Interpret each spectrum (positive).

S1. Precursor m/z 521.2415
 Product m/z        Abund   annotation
    261.1244          100
    136.0751           15   C8H10NO+
    262.1277           15
    107.0487            8     C7H7O+
    155.0813            8 C7H11N2O2+
    154.0730            4
    233.1297            3
Annotation: The ion is C28H33N4O6+. Estimated probability 1.00. Observed at 1.4 min.

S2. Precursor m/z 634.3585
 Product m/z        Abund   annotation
    244.1301          100
    634.3587           83 C30H48N7O8+ (precursor)
    129.1017           40  C6H13N2O+
    147.0758           20 C5H11N2O3+
    391.2367           19
    136.0754           18   C8H10NO+
    245.1322           11
    292.1664           11
    343.1998           11
    256.1662            9 C12H22N3O3+
Annotation: Ion C30H48N7O8+, likely [M+H]+ of C30H47N7O8; structure open. Likely class: Carboxylic acids and derivatives. Estimated probability 0.97. Observed at 1.4 min.
Candidates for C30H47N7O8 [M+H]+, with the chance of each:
CC(C)C(NC(=O)C(CCCCN)NC(=O)C(N)Cc1ccc(O)cc1)C(=O)N1CCCC1C(=O)NC(CCC(N)=O)C(=O)O (in silico): 21%
CC(C)C(NC(=O)C(Cc1ccc(O)cc1)NC(=O)C(N)CCCCN)C(=O)N1CCCC1C(=O)NC(CCC(N)=O)C(=O)O (in silico): 4%
other: 75%

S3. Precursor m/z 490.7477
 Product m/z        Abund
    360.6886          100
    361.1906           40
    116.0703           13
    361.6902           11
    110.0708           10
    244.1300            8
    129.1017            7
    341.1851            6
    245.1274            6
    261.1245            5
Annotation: Not annotated. Observed at 1.4 min.

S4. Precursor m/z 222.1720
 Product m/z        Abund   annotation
    163.1234          100 C10H15N2+ (CH5N3 lost)
    222.1715           44 C11H20N5+ (precursor)
    122.0837           11
    121.0749           10 C7H9N2+ (C4H11N3 lost)
    164.1258            9
    205.1445            5 C11H17N4+ (NH3 lost)
    139.0900            3
    148.0988            3
Annotation: Ion C11H20N5+, likely [M+H]+ of C11H19N5; structure open. Estimated probability 0.99. Observed at 1.5 min.

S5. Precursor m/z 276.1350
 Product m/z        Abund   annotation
    120.0803          100 C8H10N+ (C6H8N2O3 lost)
    259.1073           97 C14H15N2O3+ (NH3 lost)
    231.1131           60 C13H15N2O2+ (CH3NO lost)
    130.0649           22 C9H8N+ (C5H10N2O3 lost)
     84.0434           13 C4H6NO+ (C10H12N2O2 lost)
    131.0687           12
    186.0917            8 C12H12NO+ (C2H6N2O2 lost)
    188.0700            6 C11H10NO2+ (C3H8N2O lost)
    260.1130            6
    121.0854            5
Annotation: The ion is C14H18N3O3+. Estimated probability 1.00. Observed at 1.6 min.
Candidates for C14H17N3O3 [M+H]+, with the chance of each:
Cyclo(S-Phe-S-Gln), NC(=O)CCC1NC(=O)C(Cc2ccccc2)NC1=O: 30%
other: 70%

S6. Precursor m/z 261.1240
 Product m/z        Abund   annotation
    261.1240          100 C14H17N2O3+ (precursor)
    136.0752           42 C8H10NO+ (C6H7NO2 lost)
    107.0481           18 C7H7O+ (C7H10N2O2 lost)
    155.0815           16 C7H11N2O2+ (C7H6O lost)
     86.0951           12 C5H12N+ (C9H5NO3 lost)
    120.0807           12 C8H10N+ (C6H7NO3 lost)
    116.0707           10 C5H10NO2+ (C9H7NO lost)
    244.1695            9
    157.1302            6
    154.0729            6
Annotation: The ion is C14H17N2O3+. Estimated probability 1.00. Observed at 1.7 min.

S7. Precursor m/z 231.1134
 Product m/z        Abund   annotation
    158.0972          100 C11H12N+ (C2H3NO2 lost)
    143.0740           27
    168.0801           25 C12H10N+ (CH5NO2 lost)
    214.0865           21 C13H12NO2+ (NH3 lost)
    231.1109           20 C13H15N2O2+ (precursor)
    130.0665           19 C9H8N+ (C4H7NO2 lost)
    154.0660           11 C11H8N+ (C2H7NO2 lost)
    156.0818           11 C11H10N+ (C2H5NO2 lost)
    159.1003           11
    188.0732            8
Annotation: Level 3: C13H14N2O2 | [M+H]+ | Tetrahydroharman-3-carboxylic acid or isomer | CC1NC(C(=O)O)Cc2c1[nH]c1ccccc21 May be an in-source fragment of S5. Observed at 1.7 min.

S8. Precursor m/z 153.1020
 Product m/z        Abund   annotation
    153.1014          100 C8H13N2O+ (precursor)
    135.0910           36 C8H11N2+ (H2O lost)
    123.0915           21 C7H11N2+ (CH2O lost)
    120.0681            6
    122.0809            4
    107.0565            3
    108.0683            3
    112.0533            2
    136.0951            2
    135.1450            2
Annotation: Ion C8H13N2O+, likely [M+H]+ of C8H12N2O; structure open. Estimated probability 0.93. Observed at 1.7 min.
Candidates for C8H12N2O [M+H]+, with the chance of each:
2-(3,6-dimethylpyrazin-2-yl)ethanol, Cc1cnc(C)c(CCO)n1: 30%
2-(5,6-dimethylpyrazin-2-yl)ethanol, Cc1ncc(CCO)nc1C: 7%
Cc1cnc(CCO)c(C)n1 (in silico): 6%
other: 57%

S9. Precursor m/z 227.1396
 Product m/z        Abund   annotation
    227.1404          100 C11H19N2O3+ (precursor)
    181.0968           53 C9H13N2O2+ (C2H6O lost)
    137.1065           32 C8H13N2+ (C3H6O3 lost)
    125.0713           23 C6H9N2O+ (C5H10O2 lost)
    191.1178           17 C11H15N2O+ (2 H2O lost)
    129.1027           16 C6H13N2O+ (C5H6O2 lost)
    153.1001           16
     84.0798           15 C5H10N+ (C6H9NO3 lost)
    163.1232           13 C10H15N2+ (CH2O2 + H2O lost)
    209.1274           11 C11H17N2O2+ (H2O lost)
Annotation: Best ion formula, uncertain: C11H19N2O3+. Estimated probability 0.51. Observed at 1.8 min.

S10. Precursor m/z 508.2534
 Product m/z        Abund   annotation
    508.2529          100 C22H34N7O7+ (precursor)
    110.0709           50    C5H8N3+
    227.1143           19
    419.2066           13
    391.2109           12
     86.0956            9    C5H12N+
    490.2428            4 C22H32N7O6+ (H2O lost)
    437.2117            3 C19H29N6O6+ (C3H5NO lost)
    420.2071            3
     83.0594            2    C4H7N2+
Annotation: Ion C22H34N7O7+, likely [M+H]+ of C22H33N7O7; structure open. Estimated probability 0.93. Observed at 1.8 min.
Candidates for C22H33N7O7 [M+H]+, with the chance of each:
CCC(C)C(NC(=O)CNC(=O)C1CCC(=O)N1)C(=O)NC(Cc1cnc[nH]1)C(=O)NC(C)C(=O)O (in silico): 21%
other: 79%

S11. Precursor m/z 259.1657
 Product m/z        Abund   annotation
     84.0800          100 C5H10N+ (C7H13NO4 lost)
    259.1630           88 C12H23N2O4+ (precursor)
    129.1002           42
    147.1125           40 C6H15N2O2+ (C6H8O2 lost)
    120.0802           18 C8H10N+ (C4H13NO4 lost)
     85.0656           15 C5H9O+ (C7H14N2O3 lost)
     86.0953           14 C5H12N+ (C7H11NO4 lost)
    130.0815           12
    101.1060           10 C5H13N2+ (C7H10O4 lost)
    102.0914           10 C5H12NO+ (C7H11NO3 lost)
Annotation: Ion C12H23N2O4+, likely [M+H]+ of C12H22N2O4; structure open. Estimated probability 0.92. Observed at 1.9 min.

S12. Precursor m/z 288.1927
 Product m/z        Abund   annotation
     86.0959          100    C5H12N+
    171.1118           20 C8H15N2O2+ (C5H11NO2 lost)
    175.1072           19 C7H15N2O3+ (C6H11NO lost)
    120.0814           16 C8H10N+ (C5H16N2O4 lost)
    106.0499           13 C3H8NO3+ (C10H18N2O lost)
     84.0440           10    C4H6NO+
    129.1059            9
    288.1922            9 C13H26N3O4+ (precursor)
    143.1166            9 C7H15N2O+ (C6H11NO3 lost)
    245.1293            8
Annotation: Ion C13H26N3O4+, likely [M+H]+ of C13H25N3O4; structure open. Estimated probability 0.95. Observed at 1.9 min.
Candidates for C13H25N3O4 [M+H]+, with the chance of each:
Leu-Gly-Val, CC(C)CC(N)C(=O)NCC(=O)NC(C(=O)O)C(C)C: 28%
Ile-Gly-Val, CCC(C)C(N)C(=O)NCC(=O)NC(C(=O)O)C(C)C: 17%
other: 55%

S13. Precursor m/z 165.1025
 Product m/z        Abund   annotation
    165.1025          100 C9H13N2O+ (precursor)
    122.0822           24
    123.0913           13 C7H11N2+ (C2H2O lost)
    121.0768            3 C7H9N2+ (C2H4O lost)
     84.9592            3
    147.0897            2
    124.0882            2
    122.0509            1
    120.0823            1 C8H10N+ (CH3NO lost)
    109.0794            1
Annotation: Ion C9H13N2O+, likely [M+H]+ of C9H12N2O; structure open. Estimated probability 0.97. Observed at 2.0 min.

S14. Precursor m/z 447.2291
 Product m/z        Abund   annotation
    447.2309          100 C19H35N4O6S+ (precursor)
    316.1886           76
     86.0959           54    C5H12N+
    104.0528           53   C4H10NS+
    342.1872           51
    379.6900           48
    110.0702           47    C5H8N3+
    229.1012           36
    183.1500           33 C10H19N2O+
    211.1428           29 C11H19N2O2+
Annotation: Ion C19H35N4O6S+, likely [M+H]+ of C19H34N4O6S; structure open. Estimated probability 0.97. Observed at 2.1 min.
Candidates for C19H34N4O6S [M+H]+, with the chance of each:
CSCCC(N)C(=O)N1CCCC1C(=O)NC(CC(C)C)C(=O)NC(CO)C(=O)O (in silico): 8%
CCC(C)C(NC(=O)C1CCCN1C(=O)C(N)CCSC)C(=O)NC(CO)C(=O)O (in silico): 7%
other: 85%

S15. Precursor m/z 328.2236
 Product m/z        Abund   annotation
    229.1551          100 C11H21N2O3+ (C5H9NO lost)
    328.2253           16 C16H30N3O4+ (precursor)
    197.1295           12 C10H17N2O2+ (C6H13NO2 lost)
     86.0955           12    C5H12N+
    169.1344            8 C9H17N2O+ (C7H13NO3 lost)
    230.1579            8
    185.1647            7 C10H21N2O+ (C6H9NO3 lost)
    104.0516            4
    244.1660            4
    129.1021            3
Annotation: Ion C16H30N3O4+, likely [M+H]+ of C16H29N3O4; structure open. Likely class: Carboxylic acids and derivatives. Estimated probability 0.99. Observed at 2.3 min.
Candidates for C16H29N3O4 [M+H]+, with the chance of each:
Diprotin B, CC(C)CC(NC(=O)C1CCCN1C(=O)C(N)C(C)C)C(=O)O: 44%
CCC(C)C(NC(=O)C1CCCN1C(=O)C(N)C(C)C)C(=O)O: 30%
other: 26%

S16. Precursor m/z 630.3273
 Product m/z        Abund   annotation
    630.3276          100 C30H44N7O8+ (precursor)
    244.1298           63
    129.1018           21  C6H13N2O+
    147.0762           18 C5H11N2O3+
    245.1332           10
    627.3731            8
    391.1986            8
    120.0802            8    C8H10N+
    130.0492            7   C5H8NO3+
    240.1345            6 C11H18N3O3+
Annotation: Ion C30H44N7O8+, likely [M+H]+ of C30H43N7O8; structure open. Estimated probability 0.93. Observed at 2.3 min.
Candidates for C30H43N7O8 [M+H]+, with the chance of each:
NCCCCC(NC(=O)C1CCC(=O)N1)C(=O)NC(Cc1ccccc1)C(=O)N1CCCC1C(=O)NC(CCC(N)=O)C(=O)O (in silico): 23%
other: 77%

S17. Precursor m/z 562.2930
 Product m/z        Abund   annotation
    229.1553          100 C11H21N2O3+
    360.1969           13
    104.0523           13   C4H10NS+
    230.1584           11
    185.0926           10 C8H13N2O3+
    316.1338           10 C13H22N3O4S+
    130.0858            9  C6H12NO2+
    203.1029            9 C8H15N2O4+
    175.1077            6 C7H15N2O3+
    562.2940            3 C24H44N5O8S+ (precursor)
Annotation: Ion C24H44N5O8S+, likely [M+H]+ of C24H43N5O8S; structure open. Estimated probability 0.91. Observed at 2.5 min.

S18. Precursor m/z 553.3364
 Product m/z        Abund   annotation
    553.3367          100 C26H45N6O7+ (precursor)
    229.1557           40 C11H21N2O3+
    325.1873           20 C15H25N4O4+
    440.2531           19
    212.1035           17 C9H14N3O3+
    230.1139           16 C9H16N3O4+
    309.1462           14 C15H21N2O5+
    343.1999           11
    211.1448           10 C11H19N2O2+
    167.0820            9 C8H11N2O2+
Annotation: Ion C26H45N6O7+, likely [M+H]+ of C26H44N6O7; structure open. Estimated probability 0.97. Observed at 2.5 min.

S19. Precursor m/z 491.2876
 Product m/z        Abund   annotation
    229.1551          100 C11H21N2O3+
    136.0754           35   C8H10NO+
    230.1583           13
    235.1448           10 C13H19N2O2+
    263.1390            6 C14H19N2O3+
    344.1838            5
    245.1265            4
    120.0799            4
    137.0780            3
    119.0483            2
Annotation: Ion C25H39N4O6+, likely [M+H]+ of C25H38N4O6; structure open. Likely class: Carboxylic acids and derivatives. Estimated probability 0.97. Observed at 2.5 min.
Candidates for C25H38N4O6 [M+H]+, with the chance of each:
tyrosyl-l-valyl-l-prolyl-l-leucine, CC(C)CC(NC(=O)C1CCCN1C(=O)C(NC(=O)C(N)Cc1ccc(O)cc1)C(C)C)C(=O)O: 46%
CCC(C)C(NC(=O)C1CCCN1C(=O)C(NC(=O)C(N)Cc1ccc(O)cc1)C(C)C)C(=O)O (in silico): 9%
other: 45%

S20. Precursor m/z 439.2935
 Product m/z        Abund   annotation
    211.1447          100 C11H19N2O2+
    439.2935           64 C22H39N4O5+ (precursor)
    183.1495           56 C10H19N2O+
    324.2289           54 C17H30N3O3+ (C5H9NO2 lost)
     86.0956           37    C5H12N+
    229.1551           35 C11H21N2O3+
    326.2086           33
    116.0701           24  C5H10NO2+
    212.1477           11
    325.2323           10
Annotation: Ion C22H39N4O5+, likely [M+H]+ of C22H38N4O5; structure open. Likely class: Polypeptides. Estimated probability 0.99. Observed at 2.6 min.
Candidates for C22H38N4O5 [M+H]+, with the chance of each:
CC(C)CC(N)C(=O)N1CCCC1C(=O)NC(CC(C)C)C(=O)N1CCCC1C(=O)O (in silico): 7%
CCC(C)C(N)C(=O)N1CCCC1C(=O)NC(CC(C)C)C(=O)N1CCCC1C(=O)O (in silico): 4%
CCC(C)C(NC(=O)C1CCCN1C(=O)C(N)CC(C)C)C(=O)N1CCCC1C(=O)O (in silico): 3%
other: 86%

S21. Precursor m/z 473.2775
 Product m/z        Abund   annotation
    229.1553          100 C11H21N2O3+
    217.1338           17 C13H17N2O+
    245.1288           12 C14H17N2O2+
    230.1589           11
    120.0800            6    C8H10N+
    376.2245            6 C20H30N3O4+ (C5H7NO lost)
    473.2790            5 C25H37N4O5+ (precursor)
    218.1368            2
    246.1319            2
Annotation: Ion C25H37N4O5+, likely [M+H]+ of C25H36N4O5; structure open. Estimated probability 1.00. Observed at 2.6 min.
Candidates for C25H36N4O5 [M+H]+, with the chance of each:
CCC(C)C(NC(=O)C1CCCN1C(=O)C(Cc1ccccc1)NC(=O)C1CCCN1)C(=O)O (in silico): 19%
CC(C)CC(NC(=O)C1CCCN1C(=O)C(Cc1ccccc1)NC(=O)C1CCCN1)C(=O)O (in silico): 3%
other: 78%

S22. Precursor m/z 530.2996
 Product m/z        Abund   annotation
    229.1555          100 C11H21N2O3+
    155.0815           37 C7H11N2O2+
    127.0861           33  C6H11N2O+
    230.1585           20
    530.3004           20 C27H40N5O6+ (precursor)
    302.1512           18 C16H20N3O3+
    376.2249           13
    120.0802            9    C8H10N+
    274.1562            6
    399.2040            6
Annotation: Ion C27H40N5O6+, likely [M+H]+ of C27H39N5O6; structure open. Estimated probability 0.98. Observed at 2.7 min.
Candidates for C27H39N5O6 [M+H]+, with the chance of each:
CCC(C)C(NC(=O)C1CCCN1C(=O)C(Cc1ccccc1)NC(=O)C1CCCN1C(=O)CN)C(=O)O: 49%
CC(C)CC(NC(=O)C1CCCN1C(=O)C(Cc1ccccc1)NC(=O)C1CCCN1C(=O)CN)C(=O)O: 21%
other: 30%

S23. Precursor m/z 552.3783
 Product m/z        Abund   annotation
    229.1553          100 C11H21N2O3+
    552.3790           75 C28H50N5O6+ (precursor)
    211.1451           42 C11H19N2O2+
    324.2294           28 C17H30N3O3+
    183.1494           27 C10H19N2O+
     86.0962           25    C5H12N+
    230.1148           18
    230.1574           13
    342.2405           11
    245.1175           10  C15H17O3+
Annotation: Ion C28H50N5O6+, likely [M+H]+ of C28H49N5O6; structure open. Estimated probability 0.95. Observed at 2.8 min.
Candidates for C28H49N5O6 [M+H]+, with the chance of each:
CC(C)CC(N)C(=O)N1CCCC1C(=O)NC(CC(C)C)C(=O)N1CCCC1C(=O)NC(CC(C)C)C(=O)O: 33%
CCC(C)C(N)C(=O)N1CCCC1C(=O)NC(C(=O)N1CCCC1C(=O)NC(C(=O)O)C(C)CC)C(C)CC (in silico): 10%
other: 57%

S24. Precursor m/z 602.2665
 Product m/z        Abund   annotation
    217.1342          100 C13H17N2O+
    360.1939           89
    245.1293           64
    340.1351           63
    116.0701           48  C5H10NO2+
    459.2087           42
    167.0812           30 C8H11N2O2+
    120.0805           29    C8H10N+
    487.2003           27
    263.1398           19
Annotation: Ion C29H40N5O7S+, likely [M+H]+ of C29H39N5O7S; structure open. Likely class: Polypeptides. Estimated probability 0.99. Observed at 2.8 min.
Candidates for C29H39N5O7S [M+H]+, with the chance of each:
CSCCC(NC(=O)C1CCC(=O)N1)C(=O)N1CCCC1C(=O)NC(Cc1ccccc1)C(=O)N1CCCC1C(=O)O (in silico): 21%
other: 79%

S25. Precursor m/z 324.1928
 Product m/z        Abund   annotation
    324.1928          100 C16H26N3O4+ (precursor)
    179.1180           25 C10H15N2O+ (C6H11NO3 lost)
    207.1131           23 C11H15N2O2+ (C5H11NO2 lost)
    151.1223           10 C9H15N2+ (C7H11NO4 lost)
    137.0710            8 C7H9N2O+ (C9H17NO3 lost)
    150.0782            3
    208.1172            2
    180.1213            2
    138.0759            2
    151.0859            2 C8H11N2O+ (C8H15NO3 lost)
Annotation: Ion C16H26N3O4+, likely [M+H]+ of C16H25N3O4; structure open. Likely class: Carboxylic acids and derivatives. Estimated probability 0.99. Observed at 3.0 min.

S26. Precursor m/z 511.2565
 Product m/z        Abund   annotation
    255.1135          100 C15H15N2O2+
    283.1081           45 C16H15N2O3+
    227.1170           44 C14H15N2O+
    130.0645           22     C9H8N+
    229.1545           19 C11H21N2O3+
    256.1173           16
    228.1214            8
    284.1129            6
    380.1611            6
    131.0693            4
Annotation: Ion C27H35N4O6+, likely [M+H]+ of C27H34N4O6; structure open. Estimated probability 0.95. Observed at 3.0 min.

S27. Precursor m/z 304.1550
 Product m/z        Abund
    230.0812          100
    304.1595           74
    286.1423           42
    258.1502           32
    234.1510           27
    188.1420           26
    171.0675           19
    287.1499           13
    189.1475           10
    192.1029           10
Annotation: Not annotated. Observed at 3.1 min.

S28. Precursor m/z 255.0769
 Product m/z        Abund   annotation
    255.0763          100 C14H11N2O3+ (precursor)
    227.0821           71 C13H11N2O2+ (CO lost)
    181.0761           38 C12H9N2+ (C2H2O3 lost)
    209.0709           14 C13H9N2O+ (CH2O2 lost)
    154.0649           12 C11H8N+ (C3H3NO3 lost)
    237.0676            9 C14H9N2O2+ (H2O lost)
    228.0857            8
    155.0639            3
    182.0566            3
    128.0502            3 C9H6N+ (C5H5NO3 lost)
Annotation: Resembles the [M+H]+ spectrum of 11-Hydroxycanthin-6-one (O=c1cccc2c1c1cc[nH]c3ccc(=O)n2c31, m/z 237.0659); the precursor differs by +H2O. (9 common, 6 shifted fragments) Ion formula C14H11N2O3+. The link is tentative. Observed at 3.2 min.

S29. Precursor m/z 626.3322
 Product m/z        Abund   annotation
    273.1355          100
    326.2083           71
    398.1837           62 C20H24N5O4+
    178.0611           61  C8H8N3O2+
    211.1445           58 C11H19N2O2+
    206.0559           55  C9H8N3O3+
    301.1292           48
    183.1486           45 C10H19N2O+
    116.0698           20  C5H10NO2+
    274.1385           16
Annotation: Ion C31H44N7O7+, likely [M+H]+ of C31H43N7O7; structure open. Estimated probability 0.96. Observed at 3.2 min.

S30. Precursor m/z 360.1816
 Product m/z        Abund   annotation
    360.1817          100 C20H26NO5+ (precursor)
    300.1612           79 C18H22NO3+ (C2H4O2 lost)
    270.1499           68 C17H20NO2+ (C3H6O3 lost)
    282.1493           36 C18H20NO2+ (C2H6O3 lost)
    103.0384           33    C4H7O3+
    258.1490           20 C16H20NO2+ (C4H6O3 lost)
    156.0806           19   C11H10N+
    314.1756           19 C19H24NO3+ (CH2O2 lost)
    155.0739           17
    296.1684           17
Annotation: Ion C20H26NO5+, likely [M+H]+ of C20H25NO5; structure open. Estimated probability 0.95. Observed at 3.2 min.

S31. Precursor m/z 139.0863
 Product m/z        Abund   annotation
    139.0860          100 C7H11N2O+ (precursor)
    121.0767           59 C7H9N2+ (H2O lost)
    109.0765           21 C6H9N2+ (CH2O lost)
     82.0609           11
    110.0800            9
     96.0874            4
Annotation: Ion C7H11N2O+, likely [M+H]+ of C7H10N2O; structure open. Estimated probability 0.93. Observed at 3.2 min.
Candidates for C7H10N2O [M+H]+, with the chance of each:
(5-ethenyl-1-methylimidazol-2-yl)methanol, C=Cc1cnc(CO)n1C: 16%
(5,6-dimethylpyrimidin-4-yl)methanol, Cc1ncnc(CO)c1C: 7%
3-(2-methyl-1H-imidazol-5-yl)prop-2-en-1-ol, Cc1ncc(C=CCO)[nH]1: 5%
other: 72%

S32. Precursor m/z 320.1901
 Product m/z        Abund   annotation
    287.1518          100
    315.1434           63
    166.0539           62 C5H12NO3S+ (C10H18O lost)
    116.0702           62  C5H10NO2+
    256.1905           56 C14H26NO3+ (CH4OS lost)
    192.0770           43
    220.0714           33
    174.0648           14
    149.0264           13 C5H9O3S+ (C10H21NO lost)
    274.1537           13
Annotation: Ion C15H30NO4S+, likely [M+H]+ of C15H29NO4S; structure open. Estimated probability 0.92. Observed at 3.3 min.
Candidates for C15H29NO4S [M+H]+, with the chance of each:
2-(decanoylamino)-4-methylsulfinylbutanoic acid, CCCCCCCCCC(=O)NC(CCS(C)=O)C(=O)O (in silico): 10%
other: 90%

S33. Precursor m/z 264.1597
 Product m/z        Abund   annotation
    120.0808          100 C8H10N+ (C7H12O3 lost)
    166.0871           69 C9H12NO2+ (C6H10O lost)
     99.0791           21 C6H11O+ (C9H11NO2 lost)
    103.0526           20 C8H7+ (C7H15NO3 lost)
    121.0847            9
    187.0230            7
    218.1413            7
    213.9655            6
    167.0945            5
    202.1378            5
Annotation: Level 3: C15H21NO3 | [M+H]+ | Phe-C6:0 or isomer | c1cccc(CC(NC(=O)CCCCC)C(=O)O)c1. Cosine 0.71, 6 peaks. Observed at 3.3 min.

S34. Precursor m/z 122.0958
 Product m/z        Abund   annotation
    105.0705          100 C8H9+ (NH3 lost)
    122.0955           21 C8H12N+ (precursor)
    106.0742            7
    104.9331            7
     98.9901            6
    103.0536            5
Annotation: The ion is C8H12N+. Estimated probability 1.00. Observed at 3.4 min.

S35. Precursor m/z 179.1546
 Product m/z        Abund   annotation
    179.1541          100 C11H19N2+ (precursor)
    123.0909           22 C7H11N2+ (C4H8 lost)
    121.0742            6
    122.0845            5
    164.1332            3
    177.0744            3
    177.0579            3
    167.0493            2
     91.0528            2 C7H7+ (C4H12N2 lost)
     94.0679            2
Annotation: Ion C11H19N2+, likely [M+H]+ of C11H18N2; structure open. Estimated probability 0.97. Observed at 3.7 min.
Candidates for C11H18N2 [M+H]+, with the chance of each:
Cc1cnc(C)c(CCC(C)C)n1: 13%
2,5-Dimethyl-3-(2-methylbutyl)pyrazine, CCC(C)Cc1nc(C)cnc1C: 4%
CC(C)Cc1cnc(C(C)C)cn1: 4%
other: 79%

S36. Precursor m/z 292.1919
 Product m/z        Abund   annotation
    166.0856          100 C9H12NO2+ (C8H14O lost)
    120.0798           99 C8H10N+ (C9H16O3 lost)
    167.0905           13
    127.1101           12 C8H15O+ (C9H11NO2 lost)
    121.0820            6
    264.1154            3
    149.0600            3 C9H9O2+ (C8H17NO lost)
    213.1516            3
    125.9940            3
    218.0923            3
Annotation: [M+H]+ of C17H25NO3. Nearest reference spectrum Phe-C8:0, CCCCCCCC(=O)NC(Cc1ccccc1)C(=O)O; the fit is partial, so an isomer is as likely. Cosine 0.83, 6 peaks. Observed at 3.9 min.

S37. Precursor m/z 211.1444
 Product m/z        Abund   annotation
    211.1446          100 C11H19N2O2+ (precursor)
     86.0949           19 C5H12N+ (C6H7NO2 lost)
     98.0591           14 C5H8NO+ (C6H11NO lost)
    183.1472           10 C10H19N2O+ (CO lost)
    154.0680            6
    114.0915            5 C6H12NO+ (C5H7NO lost)
    193.1646            3
    141.1010            2 C7H13N2O+ (C4H6O lost)
    165.1446            2
    126.0809            2
Annotation: The ion is C11H19N2O2+. Likely class: Carboxylic acids and derivatives. Estimated probability 0.98. Observed at 3.9 min.
Candidates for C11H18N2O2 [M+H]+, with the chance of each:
Cyclo(proline-leucine), CC(C)CC1NC(=O)C2CCCN2C1=O: 34%
other: 66%

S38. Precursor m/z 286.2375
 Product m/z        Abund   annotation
    132.1014          100 C6H14NO2+ (C10H18O lost)
     86.0961           44    C5H12N+
    155.1457           18
     85.0999           15     C6H13+
     84.0879           10
    215.1014            8
    260.0428            8
    109.1009            7 C8H13+ (C8H19NO3 lost)
    111.0757            7
    167.0036            7
Annotation: Ion C16H32NO3+, likely [M+H]+ of C16H31NO3; structure open. Estimated probability 0.97. Observed at 4.6 min.
Candidates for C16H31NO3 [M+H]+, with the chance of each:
Leu-C10:0, CCCCCCCCCC(=O)NC(CC(C)C)C(=O)O: 41%
2-(decanoylamino)hexanoic acid, CCCCCCCCCC(=O)NC(CCCC)C(=O)O: 8%
2-(decanoylamino)-3-methylpentanoic acid, CCCCCCCCCC(=O)NC(C(=O)O)C(C)CC (in silico): 4%
other: 47%

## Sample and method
Source given for the study: Escherichia coli
Mass spectrometer: maXis 4G
Run details: medium: tryptic soy broth; extract: solid-phase extraction, methanol eluate; material: culture supernatant
Title: AMG Bloom Attack
Accession: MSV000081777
